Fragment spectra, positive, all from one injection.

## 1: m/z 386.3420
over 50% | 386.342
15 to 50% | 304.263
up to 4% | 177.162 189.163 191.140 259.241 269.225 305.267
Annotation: C26H44NO+; most likely C26H43NO as [M+H]+. No structure assigned. Estimated probability 0.94. Observed at 549 s.
Structure candidates for C26H43NO [M+H]+, most likely first: CC1CCC2C(CCC3C2CCC2(C)C(C(=O)NC4CCCCC4)CCC32)C1, p=5%; CCC1(C)CC=C2C(CCC3C(C)(C(=O)NC4CCCCC4)CCCC23C)C1 (in silico), p=5%; C=C1CCC2C(CC)(CCC3C(C)(C(=O)NC4CCCCC4)CCCC23C)C1, p=3%; other, p=87%
Fragment ions: m/z 386.342 C26H44NO+ precursor; m/z 304.263 C20H34NO+ loss of C6H10; m/z 269.225 C20H29+; m/z 259.241 C19H31+; m/z 189.163 C14H21+

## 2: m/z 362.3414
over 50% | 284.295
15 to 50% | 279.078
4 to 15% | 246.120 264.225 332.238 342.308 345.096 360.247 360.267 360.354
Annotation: Composition C24H44NO+; not identified further. Estimated probability 0.99. Observed at 608 s.
Fragment ions: m/z 284.295 C18H38NO+ loss of C6H6

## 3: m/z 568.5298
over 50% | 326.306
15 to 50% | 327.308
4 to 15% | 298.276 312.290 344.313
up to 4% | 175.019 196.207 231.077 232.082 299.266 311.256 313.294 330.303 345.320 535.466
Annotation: C35H70NO4+; most likely C35H69NO4 as [M+H]+. No structure assigned. Estimated probability 0.94. Observed at 672 s.
Fragment ions: m/z 326.306 C20H40NO2+; m/z 312.290 C19H38NO2+

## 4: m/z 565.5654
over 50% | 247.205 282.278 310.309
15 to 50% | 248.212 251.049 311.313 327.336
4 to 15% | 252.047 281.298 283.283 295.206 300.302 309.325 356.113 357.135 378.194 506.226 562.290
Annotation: C36H73N2O2+; most likely C36H72N2O2 as [M+H]+. No structure assigned. Estimated probability 0.95. Observed at 570 s.
Structure candidates for C36H72N2O2 [M+H]+, most likely first: N-[2-(hexadecanoylamino)ethyl]octadecanamide, CCCCCCCCCCCCCCCCCC(=O)NCCNC(=O)CCCCCCCCCCCCCCC, p=46%; other, p=54%
Fragment ions: m/z 327.336 C20H43N2O+; m/z 310.309 C20H40NO+; m/z 309.325 C20H41N2+; m/z 282.278 C18H36NO+; m/z 248.212 C17H28O+•; m/z 247.205 C17H27O+

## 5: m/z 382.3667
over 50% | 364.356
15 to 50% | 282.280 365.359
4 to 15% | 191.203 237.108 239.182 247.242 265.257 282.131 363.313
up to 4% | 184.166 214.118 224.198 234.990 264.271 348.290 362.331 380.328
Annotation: Composition C24H48NO2+; not identified further. Estimated probability 0.98. Observed at 474 s.
Fragment ions: m/z 364.356 C24H46NO+ loss of H2O

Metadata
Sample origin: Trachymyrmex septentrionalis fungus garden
MS platform: maXis
Study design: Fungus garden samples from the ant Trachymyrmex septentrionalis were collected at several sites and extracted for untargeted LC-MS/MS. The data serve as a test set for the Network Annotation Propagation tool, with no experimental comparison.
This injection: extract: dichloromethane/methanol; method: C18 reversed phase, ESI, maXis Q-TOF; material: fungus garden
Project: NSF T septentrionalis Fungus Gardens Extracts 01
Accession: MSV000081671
